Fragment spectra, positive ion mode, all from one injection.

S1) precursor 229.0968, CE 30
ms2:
  70.066: 46  # C4H8N+
  71.069: 2
  72.081: 4
  84.045: 4  # C4H6NO+
  84.081: 4
  92.062: 11  # C7H8+•
  93.065: 6
  98.060: 2
  116.071: 6
  130.086: 2
  181.097: 5
  183.091: 47  # C12H11N2+
  183.113: 5
  184.095: 5
  184.108: 5
  188.071: 4  # C11H10NO2+
  209.092: 3
  209.130: 2
  210.134: 2
  211.107: 4
  227.139: 5
  229.097: 100  # C13H13N2O2+ precursor
-> Tentative composition C13H13N2O2+. RT 4.4 min.

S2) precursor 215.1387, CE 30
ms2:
  53.039: 7  # C4H5+
  57.071: 8  # C4H9+
  70.066: 42  # C4H8N+
  72.081: 55  # C4H10N+
  95.050: 9  # C6H7O+
  98.060: 4  # C5H8NO+
  105.045: 5  # C6H5N2+
  116.071: 100  # C5H10NO2+
  117.074: 6
  127.087: 7  # C6H11N2O+
  130.050: 7  # C5H8NO3+
  141.000: 58
  142.004: 5
  158.027: 36
  169.061: 12
  169.097: 4  # C8H13N2O2+
  171.132: 5
  195.076: 7
  197.092: 9
  213.068: 4
  213.123: 5
  215.139: 17  # C10H19N2O3+ precursor
-> C10H19N2O3+; most likely C10H18N2O3 as [M+H]+. No structure assigned. Class: Carboxylic acids and derivatives. RT 4.3 min.

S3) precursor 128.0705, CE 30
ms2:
  55.055: 4  # C4H7+
  81.045: 15
  82.066: 100  # C5H8N+
  83.069: 6
  84.045: 9  # C4H6NO+
  84.081: 8  # C5H10N+
  86.061: 4  # C4H8NO+
  86.097: 6
  100.076: 6  # C5H10NO+
  109.040: 6
  111.055: 12
  112.112: 4
  126.055: 8
  126.066: 18
  128.071: 38  # C6H10NO2+ precursor
-> Composition C6H10NO2+; not identified further. RT 4.6 min.

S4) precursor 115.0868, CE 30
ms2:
  70.066: 100  # C4H8N+
  71.069: 4
  86.072: 3
  97.076: 6  # C5H9N2+
  115.087: 31  # C5H11N2O+ precursor
-> Composition C5H11N2O+; not identified further. Class: Carboxylic acids and derivatives. RT 4.7 min.
Candidates, with the chance of each: 3-aminopiperidin-2-one, NC1CCCNC1=O as [M+H]+ (0.18); Ornithine, NCCCC(N)C(=O)O as [M+H-H2O]+ (0.18); prolinamide, NC(=O)C1CCCN1 as [M+H]+ (0.07); not listed (0.57)

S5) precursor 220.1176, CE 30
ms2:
  72.045: 7  # C3H6NO+
  85.065: 4  # C5H9O+
  90.055: 100  # C3H8NO2+
  91.059: 5
  98.024: 6  # C4H4NO2+
  103.076: 10  # C5H11O2+
  116.034: 14  # C4H6NO3+
  124.076: 6  # C7H10NO+
  142.086: 5  # C7H12NO2+
  175.086: 6
  184.097: 21  # C9H14NO3+
  185.100: 4
  202.107: 31  # C9H16NO4+
  203.110: 5
  220.118: 29  # C9H18NO5+ precursor
-> Level 2: pantothenic acid | C9H17NO5 | [M+H]+ | CC(C)(CO)C(O)C(=O)NCCC(=O)O. Compound class: Organooxygen compounds. RT 4.9 min.

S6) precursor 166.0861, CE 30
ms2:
  119.054: 3
  119.063: 3
  120.081: 100  # C8H10N+
  121.084: 8
  131.049: 4
  166.086: 7  # C9H12NO2+ precursor
-> Tentative composition C9H12NO2+. May be an in-source fragment. RT 4.3 min.

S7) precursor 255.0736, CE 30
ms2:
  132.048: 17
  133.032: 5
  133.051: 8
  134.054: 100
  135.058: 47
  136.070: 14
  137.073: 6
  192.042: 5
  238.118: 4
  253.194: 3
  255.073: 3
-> No confident match or formula. RT 4.5 min.

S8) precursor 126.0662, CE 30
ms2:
  82.066: 1
  83.061: 1  # C4H7N2+
  86.097: 1
  108.056: 1  # C5H6N3+
  109.040: 2  # C5H5N2O+
  109.051: 1
  124.039: 1
  126.066: 100  # C5H8N3O+ precursor
-> Composition C5H8N3O+; not identified further. Class: Diazines. RT 4.8 min.

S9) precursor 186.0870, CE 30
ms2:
  70.066: 5  # C4H8N+
  72.081: 6  # C4H10N+
  99.056: 14  # C4H7N2O+
  115.087: 6  # C5H11N2O+
  127.050: 28  # C5H7N2O2+
  128.071: 5  # C6H10NO2+
  141.102: 4
  144.081: 6
  156.081: 5
  168.081: 18
  169.061: 100  # C7H9N2O3+
  170.064: 9
  184.098: 6
-> Composition C7H12N3O3+; not identified further. RT 4.9 min.
Candidates for C7H11N3O3 [M+H]+, with the chance of each: 2-(5-methyl-3,6-dioxopiperazin-2-yl)acetamide, CC1NC(=O)C(CC(N)=O)NC1=O (0.13); not listed (0.87)

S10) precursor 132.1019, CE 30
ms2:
  86.097: 100  # C5H12N+
  87.100: 5
  132.102: 3  # C6H14NO2+ precursor
-> C6H14NO2+; most likely C6H13NO2 as [M+H]+. No structure assigned. Class: Carboxylic acids and derivatives. RT 4.7 min.
Candidates for C6H13NO2 [M+H]+, with the chance of each: 2-(propylamino)propanoic acid, CCCNC(C)C(=O)O (0.05); Leucine, CC(C)CC(N)C(=O)O (0.05); not listed (0.90)

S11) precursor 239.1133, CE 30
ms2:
  110.071: 10  # C5H8N3+
  122.071: 6  # C6H8N3+
  149.110: 3
  150.066: 6  # C7H8N3O+
  166.061: 7  # C7H8N3O2+
  166.097: 3
  167.092: 27  # C7H11N4O+
  178.061: 6  # C8H8N3O2+
  192.102: 3
  193.108: 23  # C9H13N4O+
  193.133: 4
  195.087: 80  # C8H11N4O2+
  196.091: 7
  211.119: 3
  220.108: 4
  221.103: 63  # C10H13N4O2+
  222.088: 3
  222.107: 8
  239.113: 100  # C10H15N4O3+ precursor
-> C10H15N4O3+; most likely C10H14N4O3 as [M+H]+. No structure assigned. Class: Carboxylic acids and derivatives. RT 4.6 min.
Candidates for C10H14N4O3 [M+H]+, with the chance of each: CC(O)C1NC(=O)C(Cc2cnc[nH]2)NC1=O (in silico) (0.16); not listed (0.84)

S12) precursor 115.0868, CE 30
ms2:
  70.066: 100  # C4H8N+
  71.069: 4
  72.081: 5  # C4H10N+
  97.076: 5  # C5H9N2+
  115.087: 29  # C5H11N2O+ precursor
-> Composition C5H11N2O+; not identified further. RT 4.4 min.
Candidates, with the chance of each: 3-aminopiperidin-2-one, NC1CCCNC1=O as [M+H]+ (0.09); Ornithine, NCCCC(N)C(=O)O as [M+H-H2O]+ (0.05); prolinamide, NC(=O)C1CCCN1 as [M+H]+ (0.03); not listed (0.83)

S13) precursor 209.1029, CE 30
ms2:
  70.066: 3  # C4H8N+
  82.053: 2
  110.071: 19  # C5H8N3+
  111.075: 1
  120.081: 1
  136.087: 15  # C7H10N3+
  137.090: 1
  138.066: 2  # C6H8N3O+
  146.027: 2
  164.056: 1
  164.082: 6  # C8H10N3O+
  165.065: 1
  166.061: 15  # C7H8N3O2+
  167.064: 1
  181.108: 29  # C8H13N4O+
  182.112: 2
  192.076: 9  # C9H10N3O2+
  193.080: 1
  207.185: 1
  209.103: 100  # C9H13N4O2+ precursor
-> Composition C9H13N4O2+; not identified further. Class: Carboxylic acids and derivatives. RT 4.6 min.

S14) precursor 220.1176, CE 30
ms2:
  60.045: 14  # C2H6NO+
  72.045: 8  # C3H6NO+
  72.081: 7  # C4H10N+
  74.061: 16  # C3H8NO+
  86.097: 11  # C5H12N+
  90.055: 100  # C3H8NO2+
  91.059: 6
  98.024: 6  # C4H4NO2+
  103.076: 10  # C5H11O2+
  114.083: 5
  116.034: 15  # C4H6NO3+
  118.086: 7  # C5H12NO2+
  124.076: 7  # C7H10NO+
  130.065: 6  # C9H8N+
  132.102: 13  # C6H14NO2+
  158.060: 11
  173.128: 12
  175.086: 63
  184.097: 23  # C9H14NO3+
  202.107: 35  # C9H16NO4+
  203.110: 6
  220.118: 30  # C9H18NO5+ precursor
-> [M+H]+ of C9H17NO5: pantothenic acid, CC(C)(CO)C(O)C(=O)NCCC(=O)O. RT 4.5 min.
Candidates for C9H17NO5 [M+H]+, with the chance of each: pantothenic acid, CC(C)(CO)C(O)C(=O)NCCC(=O)O (0.93); not listed (0.07)

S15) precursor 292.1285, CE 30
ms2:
  72.081: 5  # C4H10N+
  84.045: 15  # C4H6NO+
  84.081: 5  # C5H10N+
  86.097: 6  # C5H12N+
  107.049: 72  # C7H7O+
  108.053: 5
  118.086: 4  # C5H12NO2+
  123.079: 4
  136.076: 99  # C8H10NO+
  137.079: 8
  153.066: 10  # C7H9N2O2+
  153.078: 9
  159.140: 4
  160.124: 14  # C12H16+•
  161.147: 8
  166.086: 4  # C9H12NO2+
  202.086: 11  # C12H12NO2+
  245.103: 4
  247.107: 100  # C13H15N2O3+
  248.111: 15
  275.102: 39  # C14H15N2O4+
  276.106: 6
-> Composition C14H18N3O4+; not identified further. Class: Carboxylic acids and derivatives. RT 4.5 min.
Candidates for C14H17N3O4 [M+H]+, with the chance of each: NC(=O)CCC1NC(=O)C(Cc2ccc(O)cc2)NC1=O (in silico) (0.12); not listed (0.88)

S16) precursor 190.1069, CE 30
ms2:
  72.081: 24  # C4H10N+
  84.081: 24  # C5H10N+
  86.097: 78  # C5H12N+
  89.043: 29
  100.022: 71
  100.076: 24  # C5H10NO+
  116.071: 46  # C5H10NO2+
  126.091: 24  # C7H12NO+
  128.071: 38  # C6H10NO2+
  128.098: 23
  130.086: 25  # C6H12NO2+
  132.102: 63  # C6H14NO2+
  142.087: 28  # C7H12NO2+
  143.118: 50
  144.039: 21
  144.102: 100  # C7H14NO2+
  145.105: 37
  146.027: 86
  172.042: 19
  172.096: 24  # C8H14NO3+
  188.092: 18
  190.107: 42  # C8H16NO4+ precursor
-> Composition C8H16NO4+; not identified further. RT 4.7 min.

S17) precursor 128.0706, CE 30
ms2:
  55.055: 5  # C4H7+
  69.071: 4
  81.045: 4
  82.066: 100  # C5H8N+
  83.069: 6
  84.045: 14  # C4H6NO+
  84.081: 5  # C5H10N+
  86.061: 3
  86.097: 14
  100.076: 4
  126.055: 4
  126.066: 11
  128.071: 31  # C6H10NO2+ precursor
-> Composition C6H10NO2+; not identified further. May be an in-source fragment. RT 4.4 min.

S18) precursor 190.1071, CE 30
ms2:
  70.066: 18  # C4H8N+
  72.081: 25  # C4H10N+
  84.081: 30  # C5H10N+
  85.065: 16  # C5H9O+
  86.097: 70  # C5H12N+
  89.043: 28
  100.022: 45
  102.092: 27  # C5H12NO+
  116.071: 40  # C5H10NO2+
  126.091: 22  # C7H12NO+
  128.071: 25  # C6H10NO2+
  128.098: 25
  132.102: 43  # C6H14NO2+
  142.087: 33  # C7H12NO2+
  143.118: 44
  144.102: 100  # C7H14NO2+
  145.105: 40
  146.027: 31
  146.060: 29
  188.048: 43
  188.092: 18
  190.107: 30  # C8H16NO4+ precursor
-> Composition C8H16NO4+; not identified further. Class: Carboxylic acids and derivatives. RT 4.4 min.

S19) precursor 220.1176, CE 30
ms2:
  72.045: 7  # C3H6NO+
  74.061: 4  # C3H8NO+
  85.065: 5  # C5H9O+
  86.097: 4
  90.055: 100  # C3H8NO2+
  91.059: 4
  98.024: 7  # C4H4NO2+
  103.076: 9  # C5H11O2+
  116.034: 16  # C4H6NO3+
  124.076: 6  # C7H10NO+
  130.065: 4  # C9H8N+
  132.102: 3
  142.086: 5  # C7H12NO2+
  158.060: 7
  173.128: 4
  174.112: 3
  175.086: 41
  184.097: 23  # C9H14NO3+
  185.100: 4
  202.107: 33  # C9H16NO4+
  203.111: 6
  220.118: 28  # C9H18NO5+ precursor
-> [M+H]+ of C9H17NO5: pantothenic acid, CC(C)(CO)C(O)C(=O)NCCC(=O)O. RT 4.6 min.
Candidates for C9H17NO5 [M+H]+, with the chance of each: pantothenic acid, CC(C)(CO)C(O)C(=O)NCCC(=O)O (0.95); not listed (0.05)

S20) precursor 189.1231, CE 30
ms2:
  70.066: 33  # C4H8N+
  72.081: 39  # C4H10N+
  84.081: 24  # C5H10N+
  85.040: 20  # C3H5N2O+
  86.097: 86  # C5H12N+
  100.022: 73
  102.092: 19  # C5H12NO+
  116.071: 52  # C5H10NO2+
  118.086: 16  # C5H12NO2+
  126.091: 27  # C7H12NO+
  128.071: 37  # C6H10NO2+
  130.086: 22  # C6H12NO2+
  132.102: 63  # C6H14NO2+
  142.087: 60  # C7H12NO2+
  143.118: 68  # C7H15N2O+
  144.102: 100  # C7H14NO2+
  145.061: 20  # C5H9N2O3+
  146.027: 17
  160.097: 16  # C7H14NO3+
  172.097: 20  # C8H14NO3+
  187.107: 27
  189.123: 18  # C8H17N2O3+ precursor
-> C8H17N2O3+; most likely C8H16N2O3 as [M+H]+. No structure assigned. RT 4.5 min.

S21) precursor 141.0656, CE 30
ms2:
  81.045: 13  # C4H5N2+
  95.061: 7  # C5H7N2+
  123.055: 100  # C6H7N2O+
  124.059: 7
  139.072: 14
  141.066: 43  # C6H9N2O2+ precursor
-> Composition C6H9N2O2+; not identified further. Class: Azoles. RT 4.6 min.

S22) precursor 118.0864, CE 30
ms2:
  58.066: 3  # C3H8N+
  59.074: 5
  70.066: 2  # C4H8N+
  71.069: 5
  72.073: 1
  72.081: 1  # C4H10N+
  73.076: 1
  116.090: 2
  118.086: 100  # C5H12NO2+ precursor
-> Composition C5H12NO2+; not identified further. RT 4.9 min.

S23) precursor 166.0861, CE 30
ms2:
  119.063: 13
  120.012: 5
  120.081: 100  # C8H10N+
  121.084: 8
  131.049: 3  # C9H7O+
-> Level 2: Phenylalanine | C9H11NO2 | [M+H]+ | NC(Cc1ccccc1)C(=O)O. Compound class: Organic acids and derivatives / Carboxylic acids and derivatives. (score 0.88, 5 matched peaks). RT 4.8 min.

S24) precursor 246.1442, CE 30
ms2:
  70.066: 100  # C4H8N+
  72.081: 20  # C4H10N+
  74.024: 31  # C2H4NO2+
  84.081: 11  # C5H10N+
  86.097: 41  # C5H12N+
  87.056: 19  # C3H7N2O+
  109.002: 36
  116.071: 12  # C5H10NO2+
  132.102: 13  # C6H14NO2+
  141.102: 11  # C7H13N2O+
  142.032: 31
  146.027: 10
  147.113: 15  # C6H15N2O2+
  151.983: 53
  166.086: 45  # C9H12NO2+
  181.097: 13  # C9H13N2O2+
  187.107: 13  # C8H15N2O3+
  200.139: 9  # C9H18N3O2+
  201.102: 18
  212.091: 53
  227.085: 13
  229.118: 10  # C10H17N2O4+
-> C10H20N3O4+; most likely C10H19N3O4 as [M+H]+. No structure assigned. Class: Carboxylic acids and derivatives. RT 4.7 min.

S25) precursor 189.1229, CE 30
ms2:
  72.081: 25  # C4H10N+
  86.097: 79  # C5H12N+
  100.022: 62
  100.076: 24  # C5H10NO+
  109.002: 32
  116.071: 51  # C5H10NO2+
  126.091: 29  # C7H12NO+
  128.071: 68  # C6H10NO2+
  130.086: 29  # C6H12NO2+
  132.102: 63  # C6H14NO2+
  142.032: 28
  142.087: 31  # C7H12NO2+
  143.118: 65  # C7H15N2O+
  144.039: 28
  144.102: 100  # C7H14NO2+
  146.027: 38
  146.060: 37
  170.064: 48
  170.081: 28
  172.043: 24
  172.097: 24  # C8H14NO3+
  187.107: 22
-> C8H17N2O3+; most likely C8H16N2O3 as [M+H]+. No structure assigned. RT 4.7 min.

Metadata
Source: Mus musculus gut microbiota
Mass spectrometer: Thermo Q Exactive Orbitrap
Run details: dose: 4 g/L; method: HILIC positive mode; treatment: 13C-inulin; material: culture medium of fecal microbiota; time: 24 h; chromatography: HILIC; SeQuant ZIC-HILIC (150 x 2.1mm, 5um)
Title: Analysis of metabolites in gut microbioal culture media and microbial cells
